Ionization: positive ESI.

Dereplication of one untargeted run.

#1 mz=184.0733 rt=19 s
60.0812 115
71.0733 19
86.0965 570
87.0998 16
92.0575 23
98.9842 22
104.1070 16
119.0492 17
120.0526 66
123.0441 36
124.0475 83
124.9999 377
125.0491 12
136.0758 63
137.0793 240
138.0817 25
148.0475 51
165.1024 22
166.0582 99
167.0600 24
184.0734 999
Ion formula C5H15NO4P+; adduct and structure open. Likely class: Organonitrogen compounds.
Peak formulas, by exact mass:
- 60.0812 C3H10N+
- 86.0965 C5H12N+ (loss of H3PO4)
- 124.9999 C2H6O4P+ (loss of C3H9N)
- 184.0734 C5H15NO4P+ precursor

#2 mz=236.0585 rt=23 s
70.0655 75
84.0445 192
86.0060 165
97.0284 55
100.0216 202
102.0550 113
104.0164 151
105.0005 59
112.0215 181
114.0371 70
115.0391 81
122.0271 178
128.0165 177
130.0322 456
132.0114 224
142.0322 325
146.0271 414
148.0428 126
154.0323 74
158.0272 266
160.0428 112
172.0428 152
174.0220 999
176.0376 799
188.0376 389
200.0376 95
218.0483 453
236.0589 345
Ion formula C8H14NO5S+; adduct and structure open.
Peak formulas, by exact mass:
- 70.0655 C4H8N+
- 84.0445 C4H6NO+
- 86.0060 C3H4NS+
- 97.0284 C5H5O2+
- 100.0216 C4H6NS+
- 102.0550 C4H8NO2+
- 104.0164 C3H6NOS+
- 105.0005 C3H5O2S+
- 112.0215 C5H6NS+
- 114.0371 C5H8NS+
- 115.0391 C5H7O3+
- 122.0271 C3H8NO2S+
- 128.0165 C5H6NOS+
- 130.0322 C5H8NOS+
- 132.0114 C4H6NO2S+
- 142.0322 C6H8NOS+ (loss of C2H6O4)
- 146.0271 C5H8NO2S+ (loss of C3H6O3)
- 148.0428 C5H10NO2S+ (loss of C3H4O3)
- 154.0323 C7H8NOS+ (loss of CH6O4)
- 158.0272 C6H8NO2S+ (loss of C2H6O3)
- 160.0428 C6H10NO2S+ (loss of C2H4O3)
- 172.0428 C7H10NO2S+ (loss of CH2O2 + H2O)
- 174.0220 C6H8NO3S+ (loss of C2H6O2)
- 176.0376 C6H10NO3S+ (loss of C2H4O2)
- 188.0376 C7H10NO3S+ (loss of CH4O2)
- 200.0376 C8H10NO3S+ (loss of 2 H2O)
- 218.0483 C8H12NO4S+ (loss of H2O)
- 236.0589 C8H14NO5S+ precursor

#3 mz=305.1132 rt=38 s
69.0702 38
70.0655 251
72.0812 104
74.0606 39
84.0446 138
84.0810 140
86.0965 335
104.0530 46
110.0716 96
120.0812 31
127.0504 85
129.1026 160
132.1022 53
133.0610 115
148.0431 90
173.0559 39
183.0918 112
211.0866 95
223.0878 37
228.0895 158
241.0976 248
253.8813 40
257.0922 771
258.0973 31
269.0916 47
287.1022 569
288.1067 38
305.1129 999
Best ion formula, uncertain: C15H17N2O5+.
Peak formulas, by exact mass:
- 69.0702 C5H9+
- 70.0655 C4H8N+
- 72.0812 C4H10N+
- 74.0606 C3H8NO+
- 84.0446 C4H6NO+
- 84.0810 C5H10N+
- 86.0965 C5H12N+
- 127.0504 C5H7N2O2+
- 133.0610 C4H9N2O3+
- 173.0559 C6H9N2O4+
- 183.0918 C12H11N2+
- 211.0866 C13H11N2O+ (loss of C2H6O4)
- 228.0895 C13H12N2O2+•
- 241.0976 C14H13N2O2+ (loss of CH2O2 + H2O)
- 257.0922 C14H13N2O3+ (loss of CH4O2)
- 269.0916 C15H13N2O3+ (loss of 2 H2O)
- 287.1022 C15H15N2O4+ (loss of H2O)
- 305.1129 C15H17N2O5+ precursor

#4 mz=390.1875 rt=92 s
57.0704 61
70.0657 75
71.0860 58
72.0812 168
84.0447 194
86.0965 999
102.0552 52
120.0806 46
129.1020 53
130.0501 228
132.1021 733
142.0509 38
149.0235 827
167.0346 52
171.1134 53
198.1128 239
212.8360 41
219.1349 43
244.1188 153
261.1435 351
Likely formula C16H27N3O8 ([M+H]+, ion C16H28N3O8+). Likely class: Carboxylic acids and derivatives.
Peak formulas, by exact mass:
- 57.0704 C4H9+
- 70.0657 C4H8N+
- 71.0860 C5H11+
- 72.0812 C4H10N+
- 84.0447 C4H6NO+
- 86.0965 C5H12N+
- 102.0552 C4H8NO2+
- 120.0806 C8H10N+
- 129.1020 C6H13N2O+
- 130.0501 C5H8NO3+
- 132.1021 C6H14NO2+
- 149.0235 C8H5O3+
- 167.0346 C8H7O4+
- 171.1134 C8H15N2O2+
- 198.1128 C10H16NO3+
- 219.1349 C9H19N2O4+
- 244.1188 C11H18NO5+
Candidates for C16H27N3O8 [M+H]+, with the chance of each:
- 23% CC(C)CC(NC(=O)CCC(N)C(=O)O)C(=O)NC(CCC(=O)O)C(=O)O
- 16% CC(C)CC(NC(=O)CCC(NC(=O)CCC(N)C(=O)O)C(=O)O)C(=O)O (in silico)
- 61% other

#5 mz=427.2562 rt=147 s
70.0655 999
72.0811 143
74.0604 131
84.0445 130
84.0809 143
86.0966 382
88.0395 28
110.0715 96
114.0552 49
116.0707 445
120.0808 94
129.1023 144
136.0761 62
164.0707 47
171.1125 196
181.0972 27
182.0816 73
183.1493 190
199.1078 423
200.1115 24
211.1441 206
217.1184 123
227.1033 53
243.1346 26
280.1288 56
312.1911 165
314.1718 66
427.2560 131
Likely formula C20H34N4O6 ([M+H]+, ion C20H35N4O6+).
Peak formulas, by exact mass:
- 70.0655 C4H8N+
- 72.0811 C4H10N+
- 74.0604 C3H8NO+
- 84.0445 C4H6NO+
- 84.0809 C5H10N+
- 86.0966 C5H12N+
- 110.0715 C5H8N3+
- 114.0552 C5H8NO2+
- 116.0707 C5H10NO2+
- 120.0808 C8H10N+
- 129.1023 C6H13N2O+
- 136.0761 C8H10NO+
- 164.0707 C9H10NO2+
- 171.1125 C8H15N2O2+
- 182.0816 C9H12NO3+
- 183.1493 C10H19N2O+
- 199.1078 C9H15N2O3+
- 211.1441 C11H19N2O2+
- 217.1184 C9H17N2O4+
- 227.1033 C10H15N2O4+
- 280.1288 C13H18N3O4+
- 312.1911 C15H26N3O4+
- 314.1718 C14H24N3O5+
- 427.2560 C20H35N4O6+ precursor
Candidates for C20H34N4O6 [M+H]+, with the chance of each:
- 11% CC(C)CC(N)C(=O)N1CCCC1C(=O)NC(C(=O)N1CCCC1C(=O)O)C(C)O (in silico)
- 7% CCC(C)C(N)C(=O)N1CCCC1C(=O)NC(C(=O)N1CCCC1C(=O)O)C(C)O (in silico)
- 82% other

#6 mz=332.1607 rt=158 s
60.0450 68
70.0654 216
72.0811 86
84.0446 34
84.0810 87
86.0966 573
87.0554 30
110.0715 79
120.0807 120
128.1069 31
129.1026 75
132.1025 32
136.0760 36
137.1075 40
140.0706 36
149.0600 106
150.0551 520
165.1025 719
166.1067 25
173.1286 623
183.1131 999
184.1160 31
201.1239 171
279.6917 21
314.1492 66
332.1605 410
Best formula C17H21N3O4 as [M+H]+; not identified further.
Peak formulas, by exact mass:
- 60.0450 C2H6NO+
- 70.0654 C4H8N+
- 72.0811 C4H10N+
- 84.0810 C5H10N+
- 86.0966 C5H12N+
- 110.0715 C5H8N3+
- 120.0807 C8H10N+
- 129.1026 C6H13N2O+
- 149.0600 C9H9O2+
- 150.0551 C8H8NO2+
- 165.1025 C9H13N2O+
- 173.1286 C8H17N2O2+
- 183.1131 C9H15N2O2+
- 201.1239 C9H17N2O3+
- 314.1492 C17H20N3O3+ (loss of H2O)
- 332.1605 C17H22N3O4+ precursor

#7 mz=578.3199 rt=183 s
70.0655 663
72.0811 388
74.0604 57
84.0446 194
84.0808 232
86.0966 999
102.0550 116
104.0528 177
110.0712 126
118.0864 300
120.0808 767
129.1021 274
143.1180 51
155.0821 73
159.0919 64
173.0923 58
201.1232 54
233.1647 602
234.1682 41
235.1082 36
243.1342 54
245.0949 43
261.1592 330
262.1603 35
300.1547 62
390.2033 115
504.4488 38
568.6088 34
Likely formula C28H43N5O8 ([M+H]+, ion C28H44N5O8+). Likely class: Carboxylic acids and derivatives.
Peak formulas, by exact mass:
- 70.0655 C4H8N+
- 72.0811 C4H10N+
- 74.0604 C3H8NO+
- 84.0446 C4H6NO+
- 84.0808 C5H10N+
- 86.0966 C5H12N+
- 102.0550 C4H8NO2+
- 110.0712 C5H8N3+
- 118.0864 C5H12NO2+
- 120.0808 C8H10N+
- 129.1021 C6H13N2O+
- 143.1180 C7H15N2O+
- 155.0821 C7H11N2O2+
- 159.0919 C10H11N2+
- 173.0923 C7H13N2O3+
- 201.1232 C9H17N2O3+
- 233.1647 C14H21N2O+
- 243.1342 C11H19N2O4+
- 261.1592 C15H21N2O2+
- 300.1547 C13H22N3O5+
- 390.2033 C20H28N3O5+
Candidates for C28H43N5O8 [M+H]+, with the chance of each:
- 16% CC(C)CC(NC(=O)C(N)Cc1ccccc1)C(=O)NC(CCC(=O)O)C(=O)NC(C)C(=O)NC(C(=O)O)C(C)C (in silico)
- 84% other

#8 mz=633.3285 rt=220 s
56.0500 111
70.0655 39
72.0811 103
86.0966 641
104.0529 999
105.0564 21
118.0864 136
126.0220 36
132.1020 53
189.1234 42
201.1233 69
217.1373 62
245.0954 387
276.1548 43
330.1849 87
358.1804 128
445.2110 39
Likely formula C27H48N6O9S ([M+H]+, ion C27H49N6O9S+). Likely class: Carboxylic acids and derivatives.
Peak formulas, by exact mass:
- 56.0500 C3H6N+
- 72.0811 C4H10N+
- 86.0966 C5H12N+
- 104.0529 C4H10NS+
- 118.0864 C5H12NO2+
- 132.1020 C6H14NO2+
- 189.1234 C8H17N2O3+
- 201.1233 C9H17N2O3+
- 217.1373 C10H21N2OS+
- 276.1548 C11H22N3O5+
- 358.1804 C16H28N3O4S+

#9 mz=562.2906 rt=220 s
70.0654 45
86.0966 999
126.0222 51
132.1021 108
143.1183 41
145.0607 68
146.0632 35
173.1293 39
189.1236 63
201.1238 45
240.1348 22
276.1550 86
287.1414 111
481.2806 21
Ion formula C24H44N5O8S+; adduct and structure open.
Peak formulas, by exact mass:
- 70.0654 C4H8N+
- 86.0966 C5H12N+
- 126.0222 C2H8NO3S+
- 132.1021 C6H14NO2+
- 143.1183 C7H15N2O+
- 145.0607 C5H9N2O3+
- 189.1236 C8H17N2O3+
- 201.1238 C9H17N2O3+
- 276.1550 C11H22N3O5+

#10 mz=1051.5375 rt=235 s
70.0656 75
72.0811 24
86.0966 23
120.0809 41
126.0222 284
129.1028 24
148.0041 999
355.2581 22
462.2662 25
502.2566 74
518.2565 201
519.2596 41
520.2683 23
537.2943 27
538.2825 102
Not annotated.

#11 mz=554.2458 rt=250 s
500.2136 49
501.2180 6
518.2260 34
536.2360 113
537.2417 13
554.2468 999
Best formula C34H36NO4P as [M+H]+; not identified further.
Peak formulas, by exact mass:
- 536.2360 C34H35NO3P+ (loss of H2O)
- 554.2468 C34H37NO4P+ precursor

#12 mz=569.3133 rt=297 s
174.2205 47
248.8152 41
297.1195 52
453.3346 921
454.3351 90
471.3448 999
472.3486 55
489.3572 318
Likely formula C28H50O8S ([M+Na]+, ion C28H50NaO8S+). Likely class: Steroids and steroid derivatives.
Peak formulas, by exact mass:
- 471.3448 C28H48NaO4+ (loss of H2O4S)
- 489.3572 C28H50NaO5+ (loss of SO3)
